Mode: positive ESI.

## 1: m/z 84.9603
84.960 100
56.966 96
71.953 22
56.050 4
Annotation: Unassigned. Retention 4.9 min. CE 55.

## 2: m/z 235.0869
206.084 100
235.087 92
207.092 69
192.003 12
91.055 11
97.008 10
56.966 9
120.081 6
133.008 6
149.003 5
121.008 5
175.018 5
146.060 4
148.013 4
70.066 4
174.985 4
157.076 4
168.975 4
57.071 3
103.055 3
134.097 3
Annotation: Ion C15H11N2O+, likely [M+H]+ of C15H10N2O; structure open. Confidence 0.92. Retention 5.0 min. CE 55.
Assigned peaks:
91.055 C7H7+
146.060 C9H8NO+ loss of C6H3N
206.084 C14H10N2+•
207.092 C14H11N2+ loss of CO
235.087 precursor

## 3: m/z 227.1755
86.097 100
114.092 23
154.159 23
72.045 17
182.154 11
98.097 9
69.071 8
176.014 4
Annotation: Ion formula C12H23N2O2+; adduct and structure open. Likely class: Carboxylic acids and derivatives. Confidence 1.00. Retention 5.8 min. CE 55.
Assigned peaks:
69.071 C5H9+
72.045 C3H6NO+
86.097 C5H12N+
98.097 C6H12N+
114.092 C6H12NO+
154.159 C10H20N+ loss of C2H3NO2
182.154 C11H20NO+ loss of CH3NO

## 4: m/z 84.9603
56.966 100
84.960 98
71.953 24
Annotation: Unknown. Retention 5.1 min. CE 55.

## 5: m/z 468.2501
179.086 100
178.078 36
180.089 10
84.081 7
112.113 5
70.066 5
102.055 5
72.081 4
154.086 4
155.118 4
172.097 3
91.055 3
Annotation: Ion formula C26H34N3O5+; adduct and structure open. Confidence 0.96. Retention 5.5 min. CE 55.
Assigned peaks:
70.066 C4H8N+
72.081 C4H10N+
84.081 C5H10N+
102.055 C4H8NO2+
112.113 C7H14N+
154.086 C8H12NO2+
178.078 C14H10+•
179.086 C14H11+

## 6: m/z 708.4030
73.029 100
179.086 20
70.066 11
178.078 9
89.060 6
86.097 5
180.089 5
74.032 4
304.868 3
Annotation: Formula C41H50FN7O3 ([M+H]+), rings plus double bonds: 20. No structure assigned. Retention 6.0 min. CE 55.
Assigned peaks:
70.066 C4H8N+
73.029 C3H5O2+
86.097 C5H12N+
178.078 C9H9FN3+
179.086 C14H11+

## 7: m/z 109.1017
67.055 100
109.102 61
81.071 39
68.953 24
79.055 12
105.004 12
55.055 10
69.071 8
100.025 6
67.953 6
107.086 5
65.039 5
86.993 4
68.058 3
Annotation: Ion formula C8H13+; adduct and structure open. Confidence 1.00. Retention 5.0 min. CE 55.
Assigned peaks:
55.055 C4H7+ loss of C4H6
65.039 C5H5+ loss of C3H8
67.055 C5H7+ loss of C3H6
69.071 C5H9+ loss of C3H4
79.055 C6H7+ loss of C2H6
81.071 C6H9+ loss of C2H4
109.102 precursor

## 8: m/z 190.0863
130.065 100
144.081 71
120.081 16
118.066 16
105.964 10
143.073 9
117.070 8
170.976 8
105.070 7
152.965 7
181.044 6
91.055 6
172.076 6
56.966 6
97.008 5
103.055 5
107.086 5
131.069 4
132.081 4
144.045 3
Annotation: Ion C11H12NO2+, likely [M+H]+ of C11H11NO2; structure open. Confidence 0.92. Retention 4.7 min. CE 55.
Assigned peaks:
91.055 C7H7+ loss of C4H5NO2
103.055 C8H7+ loss of C3H5NO2
105.070 C8H9+ loss of C3H3NO2
107.086 C8H11+ loss of C3HNO2
117.070 C9H9+ loss of C2H3NO2
118.066 C8H8N+ loss of C3H4O2
120.081 C8H10N+ loss of C3H2O2
130.065 C9H8N+ loss of C2H4O2
132.081 C9H10N+ loss of C2H2O2
144.081 C10H10N+ loss of CH2O2
172.076 C11H10NO+ loss of H2O
Ranked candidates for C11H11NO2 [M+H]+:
2-hydroxy-3-(1H-indol-3-yl)propanal, O=CC(O)Cc1c[nH]c2ccccc12, p=0.15
not listed, p=0.85

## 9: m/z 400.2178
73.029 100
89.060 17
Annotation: Ion formula probably C16H34NO10+. Confidence 0.65. Retention 5.2 min. CE 55.
Assigned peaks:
73.029 C3H5O2+
89.060 C4H9O2+
Ranked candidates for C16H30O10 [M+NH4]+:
O=C(O)CCOCCOCCOCCOCCOCCOCCC(=O)O, p=0.38
O=COCCOCCOCCOCCOCCOCCOCCOC=O (in silico), p=0.03
not listed, p=0.59

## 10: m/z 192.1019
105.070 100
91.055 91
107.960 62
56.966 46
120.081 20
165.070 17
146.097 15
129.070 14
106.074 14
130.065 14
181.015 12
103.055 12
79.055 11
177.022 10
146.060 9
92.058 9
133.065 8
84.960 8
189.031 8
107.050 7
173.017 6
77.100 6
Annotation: Ion formula C11H14NO2+; adduct and structure open. Confidence 0.99. Retention 5.9 min. CE 55.
Assigned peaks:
79.055 C6H7+
91.055 C7H7+
103.055 C8H7+ loss of C3H7NO2
105.070 C8H9+ loss of C3H5NO2
107.050 C7H7O+ loss of C4H7NO
120.081 C8H10N+ loss of C3H4O2
129.070 C10H9+ loss of CH5NO2
130.065 C9H8N+ loss of C2H6O2
133.065 C9H9O+ loss of C2H5NO
146.060 C9H8NO+ loss of C2H6O
146.097 C10H12N+ loss of CH2O2

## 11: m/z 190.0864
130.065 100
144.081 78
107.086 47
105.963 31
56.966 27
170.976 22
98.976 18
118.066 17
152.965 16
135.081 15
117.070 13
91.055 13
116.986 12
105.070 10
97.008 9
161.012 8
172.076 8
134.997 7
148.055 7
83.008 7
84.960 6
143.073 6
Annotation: Ion C11H12NO2+, likely [M+H]+ of C11H11NO2; structure open. Confidence 0.90. Retention 5.2 min. CE 55.
Assigned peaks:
91.055 C7H7+ loss of C4H5NO2
105.070 C8H9+ loss of C3H3NO2
107.086 C8H11+ loss of C3HNO2
117.070 C9H9+ loss of C2H3NO2
118.066 C8H8N+ loss of C3H4O2
130.065 C9H8N+ loss of C2H4O2
135.081 C9H11O+ loss of C2HNO
144.081 C10H10N+ loss of CH2O2
172.076 C11H10NO+ loss of H2O
Ranked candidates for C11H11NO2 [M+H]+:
2-hydroxy-3-(1H-indol-3-yl)propanal, O=CC(O)Cc1c[nH]c2ccccc12, p=0.15
not listed, p=0.85

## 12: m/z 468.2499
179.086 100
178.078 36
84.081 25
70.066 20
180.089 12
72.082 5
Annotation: Ion formula C26H34N3O5+; adduct and structure open. Confidence 0.96. Retention 6.0 min. CE 55.
Assigned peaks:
70.066 C4H8N+
72.082 C4H10N+
84.081 C5H10N+
178.078 C14H10+•
179.086 C14H11+

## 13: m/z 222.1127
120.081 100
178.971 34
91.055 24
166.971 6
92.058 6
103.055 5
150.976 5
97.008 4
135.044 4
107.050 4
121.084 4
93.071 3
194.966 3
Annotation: Ion C12H16NO3+, likely [M+H]+ of C12H15NO3; structure open. Confidence 0.94. Retention 5.4 min. CE 55.
Assigned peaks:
91.055 C7H7+
103.055 C8H7+
120.081 C8H10N+
135.044 C8H7O2+ loss of C4H9NO

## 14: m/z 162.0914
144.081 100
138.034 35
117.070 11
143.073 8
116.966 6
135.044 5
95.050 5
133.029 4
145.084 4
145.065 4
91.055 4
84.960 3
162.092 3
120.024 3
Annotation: Ion C10H12NO+, likely [M+H]+ of C10H11NO; structure open. Confidence 0.98. Retention 5.7 min. CE 55.
Assigned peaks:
95.050 C6H7O+ loss of C4H5N
117.070 C9H9+ loss of CH3NO
144.081 C10H10N+ loss of H2O
145.065 C10H9O+ loss of NH3
162.092 precursor
Ranked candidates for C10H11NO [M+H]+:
Indole-3-ethanol, OCCc1c[nH]c2ccccc12, p=0.10
Dereplicator Identification - Pediculine, CC1C=C(CO)c2ccncc21, p=0.06
not listed, p=0.84

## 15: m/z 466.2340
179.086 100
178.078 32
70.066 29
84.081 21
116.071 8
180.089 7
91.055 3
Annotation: Ion formula C26H32N3O5+; adduct and structure open. Likely class: Fluorenes. Confidence 0.97. Retention 5.8 min. CE 55.
Assigned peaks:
70.066 C4H8N+
84.081 C5H10N+
116.071 C5H10NO2+
178.078 C14H10+•
179.086 C14H11+

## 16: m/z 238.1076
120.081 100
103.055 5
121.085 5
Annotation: Ion formula C12H16NO4+; adduct and structure open. Likely class: Carboxylic acids and derivatives. Confidence 1.00. Retention 5.0 min. CE 55.
Assigned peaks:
103.055 C8H7+
120.081 C8H10N+

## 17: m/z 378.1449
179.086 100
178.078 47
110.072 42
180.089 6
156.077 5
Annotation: Ion C21H20N3O4+, likely [M+H]+ of C21H19N3O4; structure open. Confidence 0.96. Retention 5.5 min. CE 55.
Assigned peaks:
110.072 C5H8N3+
156.077 C6H10N3O2+
178.078 C14H10+•
179.086 C14H11+
Ranked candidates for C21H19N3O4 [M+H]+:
O=C(NC(Cc1cnc[nH]1)C(=O)O)OCC1c2ccccc2-c2ccccc21, p=0.55
NC(Cc1cnc[nH]1)(C(=O)O)C(=O)OCC1c2ccccc2-c2ccccc21, p=0.04
O=C(NC(Cc1ccn[nH]1)C(=O)O)OCC1c2ccccc2-c2ccccc21, p=0.04
O=C(NC(Cn1cccn1)C(=O)O)OCC1c2ccccc2-c2ccccc21, p=0.03
not listed, p=0.34

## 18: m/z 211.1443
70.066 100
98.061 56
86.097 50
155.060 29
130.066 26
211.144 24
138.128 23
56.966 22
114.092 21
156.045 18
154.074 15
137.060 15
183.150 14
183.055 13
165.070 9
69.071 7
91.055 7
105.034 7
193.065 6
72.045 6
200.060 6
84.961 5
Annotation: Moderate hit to Cyclo(proline-leucine), CC(C)CC1NC(=O)C2CCCN2C1=O; C11H18N2O2 as [M+H]+. The formula is firmer than the structure. Class: Organic acids and derivatives / Carboxylic acids and derivatives. Retention 5.6 min. CE 55.
Assigned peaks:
70.066 C4H8N+
72.045 C3H6NO+
86.097 C5H12N+
98.061 C5H8NO+
114.092 C6H12NO+ loss of C5H7NO
138.128 C9H16N+ loss of C2H3NO2
154.074 C7H10N2O2+•
183.150 C10H19N2O+ loss of CO
211.144 precursor

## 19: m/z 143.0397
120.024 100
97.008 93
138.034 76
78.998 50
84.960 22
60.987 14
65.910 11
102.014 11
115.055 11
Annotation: Not annotated. Retention 5.5 min. CE 55.

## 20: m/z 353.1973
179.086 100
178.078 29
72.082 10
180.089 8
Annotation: Ion C20H25N4O2+, likely [M+H]+ of C20H24N4O2; structure open. Confidence 0.91. Retention 5.9 min. CE 55.
Assigned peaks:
72.082 C4H10N+
178.078 C14H10+•
179.086 C14H11+
Ranked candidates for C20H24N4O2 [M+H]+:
N=C(N)NCCCCNC(=O)OCC1c2ccccc2-c2ccccc21 (in silico), p=0.22
not listed, p=0.78

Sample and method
Sample origin: Bacteroides fragilis
Instrument: Thermo Q-Exactive HF
Preparation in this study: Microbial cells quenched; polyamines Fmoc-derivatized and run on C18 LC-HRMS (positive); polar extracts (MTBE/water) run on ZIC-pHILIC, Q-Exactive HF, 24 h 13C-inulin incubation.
Time: 24 h
Strain: ATCC 25285
Material: microbial cells
Treatment: 13C-labelled inulin tracer
Method: Fmoc-derivatization-LC-HRMS
Dataset: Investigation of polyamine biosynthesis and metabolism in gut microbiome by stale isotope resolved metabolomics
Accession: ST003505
